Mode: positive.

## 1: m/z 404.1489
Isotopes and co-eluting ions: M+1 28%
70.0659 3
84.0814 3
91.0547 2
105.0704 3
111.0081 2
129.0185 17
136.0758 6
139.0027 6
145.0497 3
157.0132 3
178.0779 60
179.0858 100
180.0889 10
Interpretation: The ion is C24H22NO5+. RT = 6.9 min CE 55.
Peak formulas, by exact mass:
129.0185 C5H5O4+
136.0758 C8H10NO+
178.0779 C14H10+•
179.0858 C14H11+

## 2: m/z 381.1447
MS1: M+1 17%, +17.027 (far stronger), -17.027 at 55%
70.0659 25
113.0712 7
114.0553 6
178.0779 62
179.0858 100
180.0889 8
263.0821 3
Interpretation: Best ion formula, uncertain: C21H21N2O5+. Likely class: Fluorenes. RT = 7.0 min CE 55.
Candidates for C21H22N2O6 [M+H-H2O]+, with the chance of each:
O=C(O)NCCCC(NC(=O)OCC1c2ccccc2-c2ccccc21)C(=O)O (in silico) 0.17
not listed 0.83
Peak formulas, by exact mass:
70.0659 C4H8N+
113.0712 C5H9N2O+
114.0553 C5H8NO2+
178.0779 C14H10+•
179.0858 C14H11+

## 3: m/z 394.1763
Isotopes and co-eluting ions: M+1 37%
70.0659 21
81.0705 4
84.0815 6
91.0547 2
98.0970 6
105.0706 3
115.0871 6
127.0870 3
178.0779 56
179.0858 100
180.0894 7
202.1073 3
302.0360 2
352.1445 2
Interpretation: Likely formula C22H23N3O4 ([M+H]+, ion C22H24N3O4+). RT = 7.1 min CE 55.
Candidates, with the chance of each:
NC(=O)C1CCCN1C(=O)CNC(=O)OCC1c2ccccc2-c2ccccc21 as [M+H]+ (in silico) 0.11
CNC(=O)NCCCC(NC(=O)OCC1c2ccccc2-c2ccccc21)C(=O)O as [M+H-H2O]+ 0.07
not listed 0.82
Peak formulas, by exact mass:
70.0659 C4H8N+
84.0815 C5H10N+
98.0970 C6H12N+
115.0871 C5H11N2O+
178.0779 C14H10+•
179.0858 C14H11+

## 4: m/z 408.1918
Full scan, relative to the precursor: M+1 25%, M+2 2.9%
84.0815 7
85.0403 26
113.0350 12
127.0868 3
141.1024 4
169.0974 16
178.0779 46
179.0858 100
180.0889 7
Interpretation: Likely formula C23H25N3O4 ([M+H]+, ion C23H26N3O4+). RT = 7.2 min CE 55.
Candidates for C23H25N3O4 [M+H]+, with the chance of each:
O=C1CNC(=O)C(CCCCNC(=O)OCC2c3ccccc3-c3ccccc32)N1 0.42
not listed 0.58
Peak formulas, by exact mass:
84.0815 C5H10N+
85.0403 C3H5N2O+
113.0350 C4H5N2O2+
169.0974 C8H13N2O2+
178.0779 C14H10+•
179.0858 C14H11+

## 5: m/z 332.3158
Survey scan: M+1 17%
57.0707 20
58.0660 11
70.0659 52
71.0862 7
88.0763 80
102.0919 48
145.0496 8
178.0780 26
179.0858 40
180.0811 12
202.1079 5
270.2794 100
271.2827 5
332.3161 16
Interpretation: The ion is C19H42NO3+. RT = 7.2 min CE 55.
Peak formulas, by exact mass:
57.0707 C4H9+
71.0862 C5H11+
270.2794 C17H36NO+ (C2H6O2 lost)
332.3161 precursor

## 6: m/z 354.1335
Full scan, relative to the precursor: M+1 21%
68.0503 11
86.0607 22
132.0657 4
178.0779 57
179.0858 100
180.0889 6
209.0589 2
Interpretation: The ion is C20H20NO5+. RT = 7.2 min CE 55.
Peak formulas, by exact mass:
68.0503 C4H6N+
86.0607 C4H8NO+
178.0779 C14H10+•
179.0858 C14H11+

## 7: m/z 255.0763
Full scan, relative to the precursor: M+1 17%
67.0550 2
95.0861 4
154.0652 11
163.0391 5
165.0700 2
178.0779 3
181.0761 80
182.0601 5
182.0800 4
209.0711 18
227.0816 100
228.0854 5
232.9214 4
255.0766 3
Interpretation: Likely formula C14H10N2O3 ([M+H]+, ion C14H11N2O3+). RT = 7.3 min CE 55.
Candidates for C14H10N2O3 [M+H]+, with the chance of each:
9H-Pyrido(3,4-b)indole-3-carboxylic acid, 1-acetyl-, CC(=O)c1nc(C(=O)O)cc2c1[nH]c1ccccc12 0.15
O=C(O)c1cc2c([nH]c3ccccc32)c(C=CO)n1 (in silico) 0.10
not listed 0.75
Peak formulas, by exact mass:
154.0652 C11H8N+
163.0391 C9H7O3+ (C5H4N2 lost)
181.0761 C12H9N2+ (C2H2O3 lost)
182.0601 C12H8NO+ (C2H3NO2 lost)
209.0711 C13H9N2O+ (CH2O2 lost)
227.0816 C13H11N2O2+ (CO lost)
255.0766 precursor

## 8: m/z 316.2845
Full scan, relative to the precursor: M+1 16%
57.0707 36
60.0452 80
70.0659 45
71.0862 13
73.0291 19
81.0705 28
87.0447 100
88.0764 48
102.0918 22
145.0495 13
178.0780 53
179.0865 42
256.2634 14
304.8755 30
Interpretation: The ion is C18H38NO3+. RT = 7.3 min CE 55.
Peak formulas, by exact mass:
57.0707 C4H9+
60.0452 C2H6NO+
70.0659 C4H8N+
71.0862 C5H11+
73.0291 C3H5O2+
81.0705 C6H9+
87.0447 C4H7O2+
88.0764 C4H10NO+
102.0918 C5H12NO+

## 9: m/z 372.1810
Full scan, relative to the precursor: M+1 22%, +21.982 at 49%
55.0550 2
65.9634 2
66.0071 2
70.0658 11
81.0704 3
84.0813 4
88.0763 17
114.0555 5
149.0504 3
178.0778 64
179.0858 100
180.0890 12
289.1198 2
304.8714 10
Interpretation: The ion is C21H26NO5+. RT = 7.3 min CE 55.
Peak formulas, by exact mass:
70.0658 C4H8N+
88.0763 C4H10NO+
114.0555 C5H8NO2+
178.0778 C14H10+•
179.0858 C14H11+

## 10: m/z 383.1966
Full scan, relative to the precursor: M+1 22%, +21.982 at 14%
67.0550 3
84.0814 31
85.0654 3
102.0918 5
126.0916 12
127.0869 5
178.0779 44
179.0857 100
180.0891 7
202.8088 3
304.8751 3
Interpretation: Likely formula C22H26N2O4 ([M+H]+, ion C22H27N2O4+). RT = 7.3 min CE 55.
Peak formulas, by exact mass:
84.0814 C5H10N+
102.0918 C5H12NO+
126.0916 C7H12NO+
127.0869 C6H11N2O+
178.0779 C14H10+•
179.0857 C14H11+

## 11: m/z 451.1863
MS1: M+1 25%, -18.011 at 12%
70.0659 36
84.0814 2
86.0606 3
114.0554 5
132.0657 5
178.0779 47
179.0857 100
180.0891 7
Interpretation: Best ion formula, uncertain: C25H27N2O6+. RT = 7.3 min CE 55.
Peak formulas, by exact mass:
70.0659 C4H8N+
114.0554 C5H8NO2+
132.0657 C5H10NO3+
178.0779 C14H10+•
179.0857 C14H11+

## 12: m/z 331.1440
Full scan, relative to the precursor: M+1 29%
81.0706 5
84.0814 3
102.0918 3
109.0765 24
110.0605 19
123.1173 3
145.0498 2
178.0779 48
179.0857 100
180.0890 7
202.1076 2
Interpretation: Likely formula C21H18N2O2 ([M+H]+, ion C21H19N2O2+). RT = 7.3 min CE 55.
Candidates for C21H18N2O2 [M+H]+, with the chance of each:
9H-fluoren-9-ylmethyl N-(pyridin-2-ylmethyl)carbamate, O=C(NCc1ccccn1)OCC1c2ccccc2-c2ccccc21 0.48
not listed 0.52
Peak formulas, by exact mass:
81.0706 C6H9+
109.0765 C6H9N2+
110.0605 C6H8NO+
178.0779 C14H10+•
179.0857 C14H11+

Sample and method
Organism or sample type: Bacteroides thetaiotaomicron
Mass spectrometer: Thermo Q-Exactive HF
Strain: ATCC 29148
Treatment: 13C-labelled inulin tracer
Material: microbial cells
Time: 24 h
Method: Fmoc-derivatization-LC-HRMS
Project: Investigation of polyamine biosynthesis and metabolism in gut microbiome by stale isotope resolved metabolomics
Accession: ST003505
